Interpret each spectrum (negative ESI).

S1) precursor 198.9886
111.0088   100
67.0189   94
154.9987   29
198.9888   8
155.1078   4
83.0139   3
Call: Composition C7H3O7-; not identified further. (p = 1.00). Energy setting: 27.5.
Chance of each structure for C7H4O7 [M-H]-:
  Meconic acid, O=C(O)c1cc(=O)c(O)c(C(=O)O)o1, p=16%
  5-hydroxy-2-oxopyran-3,4-dicarboxylic acid, O=C(O)c1c(O)coc(=O)c1C(=O)O, p=4%
  none of these, p=80%
Fragment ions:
  67.0189 C4H3O-
  111.0088 C5H3O3- loss of C2O4
  198.9888 precursor

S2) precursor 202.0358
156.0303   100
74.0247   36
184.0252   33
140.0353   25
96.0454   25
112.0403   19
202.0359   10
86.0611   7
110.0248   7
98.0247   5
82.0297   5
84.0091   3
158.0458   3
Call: Composition C7H8NO6-; not identified further. Likely class: Carboxylic acids and derivatives. (p = 1.00). Energy setting: 27.5.
Fragment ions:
  74.0247 C2H4NO2-
  82.0297 C4H4NO-
  86.0611 C4H8NO-
  96.0454 C5H6NO-
  98.0247 C4H4NO2-
  110.0248 C5H4NO2- loss of C2H4O4
  112.0403 C5H6NO2- loss of C2H2O4
  140.0353 C6H6NO3- loss of CH2O3
  156.0303 C6H6NO4- loss of CH2O2
  184.0252 C7H6NO5- loss of H2O
  202.0359 precursor

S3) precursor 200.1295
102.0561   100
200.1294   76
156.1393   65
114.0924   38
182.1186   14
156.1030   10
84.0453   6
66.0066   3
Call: Ion C10H18NO3-, likely [M-H]- of C10H19NO3; structure open. Likely class: Carboxylic acids and derivatives. (p = 0.99). Energy setting: 27.5.
Chance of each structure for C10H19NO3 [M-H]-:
  GABA-C6:0, CCCCCC(=O)NCCCC(=O)O (in silico), p=16%
  4-(3-methylpentanoylamino)butanoic acid, CCC(C)CC(=O)NCCCC(=O)O, p=13%
  4-(2,3-dimethylbutanoylamino)butanoic acid, CC(C)C(C)C(=O)NCCCC(=O)O, p=7%
  4-(4-methylpentanoylamino)butanoic acid, CC(C)CCC(=O)NCCCC(=O)O (in silico), p=3%
  none of these, p=61%
Fragment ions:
  84.0453 C4H6NO-
  102.0561 C4H8NO2- loss of C6H10O
  114.0924 C6H12NO- loss of C4H6O2
  156.1030 C8H14NO2- loss of C2H4O
  156.1393 C9H18NO- loss of CO2
  182.1186 C10H16NO2- loss of H2O
  200.1294 precursor

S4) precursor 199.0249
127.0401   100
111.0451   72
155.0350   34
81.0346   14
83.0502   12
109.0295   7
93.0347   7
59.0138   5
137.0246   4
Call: Ion C8H7O6-, likely [M-H]- of C8H8O6; structure open. (p = 0.98). Energy setting: 27.5.
Fragment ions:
  59.0138 C2H3O2-
  81.0346 C5H5O-
  83.0502 C5H7O-
  93.0347 C6H5O-
  109.0295 C6H5O2- loss of C2H2O4
  111.0451 C6H7O2- loss of C2O4
  127.0401 C6H7O3- loss of C2O3
  137.0246 C7H5O3- loss of CH2O3
  155.0350 C7H7O4- loss of CO2

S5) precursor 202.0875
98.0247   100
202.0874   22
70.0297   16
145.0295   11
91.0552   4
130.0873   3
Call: Ion C12H12NO2-, likely [M-H]- of C12H13NO2; structure open. (p = 0.96). Energy setting: 27.5.
Fragment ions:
  70.0297 C3H4NO-
  91.0552 C7H7-
  98.0247 C4H4NO2-
  145.0295 C9H5O2- loss of C3H7N
  202.0874 precursor

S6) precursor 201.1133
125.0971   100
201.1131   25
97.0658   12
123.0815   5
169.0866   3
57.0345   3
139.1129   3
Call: Composition C10H17O4-; not identified further. (p = 1.00). Energy setting: 27.5.
Fragment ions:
  97.0658 C6H9O-
  123.0815 C8H11O- loss of C2H6O3
  125.0971 C8H13O- loss of C2H4O3
  201.1131 precursor

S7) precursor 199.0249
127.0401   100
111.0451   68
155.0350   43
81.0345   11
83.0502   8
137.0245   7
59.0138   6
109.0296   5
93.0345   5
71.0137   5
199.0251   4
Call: Ion C8H7O6-, likely [M-H]- of C8H8O6; structure open. (p = 0.98). Energy setting: 27.5.
Fragment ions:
  59.0138 C2H3O2-
  71.0137 C3H3O2-
  81.0345 C5H5O-
  83.0502 C5H7O-
  93.0345 C6H5O-
  109.0296 C6H5O2- loss of C2H2O4
  111.0451 C6H7O2- loss of C2O4
  127.0401 C6H7O3- loss of C2O3
  137.0245 C7H5O3- loss of CH2O3
  155.0350 C7H7O4- loss of CO2
  199.0251 precursor

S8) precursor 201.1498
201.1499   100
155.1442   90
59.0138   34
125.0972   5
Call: Composition C11H21O3-; not identified further. (p = 1.00). Energy setting: 27.5.
Fragment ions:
  59.0138 C2H3O2-
  125.0972 C8H13O- loss of C3H8O2
  155.1442 C10H19O- loss of CH2O2
  201.1499 precursor

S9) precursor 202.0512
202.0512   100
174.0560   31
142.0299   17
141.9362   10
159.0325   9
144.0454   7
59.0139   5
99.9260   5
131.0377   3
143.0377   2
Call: Composition C11H8NO3-; not identified further. (p = 1.00). Energy setting: 27.5.
Fragment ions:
  59.0139 C2H3O2-
  131.0377 C8H5NO-•
  144.0454 C9H6NO- loss of C2H2O2
  159.0325 C9H5NO2-•
  174.0560 C10H8NO2- loss of CO
  202.0512 precursor

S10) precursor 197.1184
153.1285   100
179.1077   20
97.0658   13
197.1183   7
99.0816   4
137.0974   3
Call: Composition C11H17O3-; not identified further. (p = 1.00). Energy setting: 27.5.
Fragment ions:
  97.0658 C6H9O-
  153.1285 C10H17O- loss of CO2
  179.1077 C11H15O2- loss of H2O
  197.1183 precursor

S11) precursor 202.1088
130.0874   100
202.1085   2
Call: Ion C9H16NO4-, likely [M-H]- of C9H17NO4; structure open. Likely class: Carboxylic acids and derivatives. (p = 0.92). Energy setting: 27.5.
Fragment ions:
  130.0874 C6H12NO2- loss of C3H4O2
  202.1085 precursor

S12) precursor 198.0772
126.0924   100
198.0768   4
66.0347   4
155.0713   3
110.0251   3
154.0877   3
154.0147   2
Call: Ion C9H12NO4-, likely [M-H]- of C9H13NO4; structure open. (p = 0.92). Energy setting: 27.5.
Chance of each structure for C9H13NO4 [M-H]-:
  4-imino-4-(oxan-4-yl)-2-oxobutanoic acid, N=C(CC(=O)C(=O)O)C1CCOCC1, p=5%
  5,5-dimethyl-3,4-dihydro-2H-pyridine-2,6-dicarboxylic acid, CC1(C)CCC(C(=O)O)N=C1C(=O)O, p=4%
  CC=C(C=O)C(CC(N)=O)CC(=O)O (in silico), p=3%
  none of these, p=88%
Fragment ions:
  126.0924 C7H12NO- loss of C2O3
  198.0768 precursor

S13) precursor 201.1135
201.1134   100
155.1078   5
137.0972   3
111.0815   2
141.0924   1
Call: Composition C10H17O4-; not identified further. (p = 1.00). Energy setting: 27.5.
Fragment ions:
  111.0815 C7H11O- loss of C3H6O3
  137.0972 C9H13O- loss of CH2O2 + H2O
  141.0924 C8H13O2- loss of C2H4O2
  155.1078 C9H15O2- loss of CH2O2
  201.1134 precursor

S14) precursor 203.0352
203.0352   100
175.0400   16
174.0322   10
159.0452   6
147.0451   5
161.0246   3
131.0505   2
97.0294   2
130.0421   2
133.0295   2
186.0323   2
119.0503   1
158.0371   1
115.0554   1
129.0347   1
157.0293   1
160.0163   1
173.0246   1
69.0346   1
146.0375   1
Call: Ion C11H7O4-, likely [M-H]- of C11H8O4; structure open. Likely class: Tropones. (p = 0.97). Energy setting: 27.5.
Chance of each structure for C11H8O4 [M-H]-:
  Pyrogallin, O=c1c(O)cccc2ccc(O)c(O)c12, p=8%
  O=Cc1ccc2ccc(O)c(O)c2c1O, p=4%
  none of these, p=88%
Fragment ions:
  119.0503 C8H7O- loss of C3O3
  130.0421 C9H6O-•
  131.0505 C9H7O- loss of C2O3
  133.0295 C8H5O2- loss of C3H2O2
  147.0451 C9H7O2- loss of C2O2
  159.0452 C10H7O2- loss of CO2
  161.0246 C9H5O3- loss of C2H2O
  174.0322 C10H6O3-•
  175.0400 C10H7O3- loss of CO
  203.0352 precursor

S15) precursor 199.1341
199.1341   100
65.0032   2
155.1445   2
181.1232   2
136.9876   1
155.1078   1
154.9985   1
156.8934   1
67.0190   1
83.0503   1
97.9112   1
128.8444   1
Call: Composition C11H19O3-; not identified further. (p = 0.98). Energy setting: 27.5.
Fragment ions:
  65.0032 C4HO-
  67.0190 C4H3O-
  83.0503 C5H7O-
  155.1078 C9H15O2- loss of C2H4O
  155.1445 C10H19O- loss of CO2
  181.1232 C11H17O2- loss of H2O
  199.1341 precursor

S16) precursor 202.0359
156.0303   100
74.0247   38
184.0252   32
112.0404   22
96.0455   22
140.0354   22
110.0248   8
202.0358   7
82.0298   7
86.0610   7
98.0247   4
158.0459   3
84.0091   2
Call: Composition C7H8NO6-; not identified further. Likely class: Carboxylic acids and derivatives. (p = 1.00). Energy setting: 27.5.
Fragment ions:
  74.0247 C2H4NO2-
  82.0298 C4H4NO-
  86.0610 C4H8NO-
  96.0455 C5H6NO-
  110.0248 C5H4NO2- loss of C2H4O4
  112.0404 C5H6NO2- loss of C2H2O4
  140.0354 C6H6NO3- loss of CH2O3
  156.0303 C6H6NO4- loss of CH2O2
  184.0252 C7H6NO5- loss of H2O
  202.0358 precursor

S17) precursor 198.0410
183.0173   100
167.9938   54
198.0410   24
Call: Ion C8H8NO5-, likely [M-H]- of C8H9NO5; structure open. (p = 0.99). Energy setting: 27.5.
Chance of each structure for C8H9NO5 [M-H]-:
  2,6-dimethoxy-4-nitrophenol, COc1cc([N+](=O)[O-])cc(OC)c1O, p=10%
  2,3-dimethoxy-4-nitrophenol, COc1c(O)ccc([N+](=O)[O-])c1OC, p=3%
  none of these, p=87%
Fragment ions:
  183.0173 C7H5NO5-•
  198.0410 precursor

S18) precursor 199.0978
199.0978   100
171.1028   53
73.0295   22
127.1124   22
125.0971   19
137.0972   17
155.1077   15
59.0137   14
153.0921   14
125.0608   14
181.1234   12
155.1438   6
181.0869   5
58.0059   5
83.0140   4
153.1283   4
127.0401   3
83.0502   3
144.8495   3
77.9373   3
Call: Composition C10H15O4-; not identified further. (p = 1.00). Energy setting: 27.5.
Fragment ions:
  59.0137 C2H3O2-
  73.0295 C3H5O2-
  83.0140 C4H3O2-
  83.0502 C5H7O-
  125.0608 C7H9O2- loss of C3H6O2
  125.0971 C8H13O- loss of C2H2O3
  127.0401 C6H7O3- loss of C4H8O
  127.1124 C8H15O- loss of C2O3
  137.0972 C9H13O- loss of CH2O3
  153.0921 C9H13O2- loss of CH2O2
  155.1077 C9H15O2- loss of CO2
  171.1028 C9H15O3- loss of CO
  181.0869 C10H13O3- loss of H2O
  199.0978 precursor

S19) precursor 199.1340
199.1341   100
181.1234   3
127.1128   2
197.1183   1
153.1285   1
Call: Composition C11H19O3-; not identified further. (p = 1.00). Energy setting: 27.5.
Fragment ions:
  127.1128 C8H15O- loss of C3H4O2
  153.1285 C10H17O- loss of CH2O2
  181.1234 C11H17O2- loss of H2O
  199.1341 precursor

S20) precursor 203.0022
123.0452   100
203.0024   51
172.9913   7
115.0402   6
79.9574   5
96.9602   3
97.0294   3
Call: Ion C7H7O5S-, likely [M-H]- of C7H8O5S; structure open. Likely class: Organic sulfuric acids and derivatives. (p = 0.99). Energy setting: 27.5.
Chance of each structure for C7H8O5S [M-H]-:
  [3-(hydroxymethyl)phenyl] hydrogen sulfate, O=S(=O)(O)Oc1cccc(CO)c1 (in silico), p=7%
  O=S(=O)(O)Oc1ccccc1CO (in silico), p=6%
  [4-(hydroxymethyl)phenyl] hydrogen sulfate, O=S(=O)(O)Oc1ccc(CO)cc1 (in silico), p=3%
  none of these, p=84%
Fragment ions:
  115.0402 C5H7O3- loss of C2O2S
  123.0452 C7H7O2- loss of SO3
  172.9913 C6H5O4S- loss of CH2O
  203.0024 precursor

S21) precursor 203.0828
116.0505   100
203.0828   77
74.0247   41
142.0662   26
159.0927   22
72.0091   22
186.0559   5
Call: Tryptophan, C11H12N2O2, [M-H]-, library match (level 2). SMILES NC(Cc1c[nH]c2ccccc12)C(=O)O. Compound class: Organoheterocyclic compounds / Indoles and derivatives. Energy setting: 27.5.
Fragment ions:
  72.0091 C2H2NO2-
  74.0247 C2H4NO2- glycinate
  116.0505 C8H6N- from *c1c[nH]c2ccccc12
  142.0662 C10H8N- loss of CH3NO2
  159.0927 C10H11N2- loss of CO2
  186.0559 C11H8NO2- loss of NH3
  203.0828 precursor

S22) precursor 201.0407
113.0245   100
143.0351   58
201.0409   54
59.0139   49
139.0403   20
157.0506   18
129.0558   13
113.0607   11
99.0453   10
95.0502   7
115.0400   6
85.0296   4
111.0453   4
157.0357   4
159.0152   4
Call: Composition C8H9O6-; not identified further. (p = 0.98). Energy setting: 27.5.
Fragment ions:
  59.0139 C2H3O2-
  85.0296 C4H5O2-
  95.0502 C6H7O-
  99.0453 C5H7O2-
  111.0453 C6H7O2- loss of C2H2O4
  113.0245 C5H5O3- loss of C3H4O3
  113.0607 C6H9O2- loss of C2O4
  115.0400 C5H7O3- loss of C3H2O3
  129.0558 C6H9O3- loss of C2O3
  139.0403 C7H7O3- loss of CH2O3
  143.0351 C6H7O4- loss of C2H2O2
  157.0506 C7H9O4- loss of CO2
  201.0409 precursor

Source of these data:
Source given for the study: Coptis chinensis
MS platform: Q Exactive
Title: Reference metabolome of Coptis chinensis, several tissues, redundant spectra removed
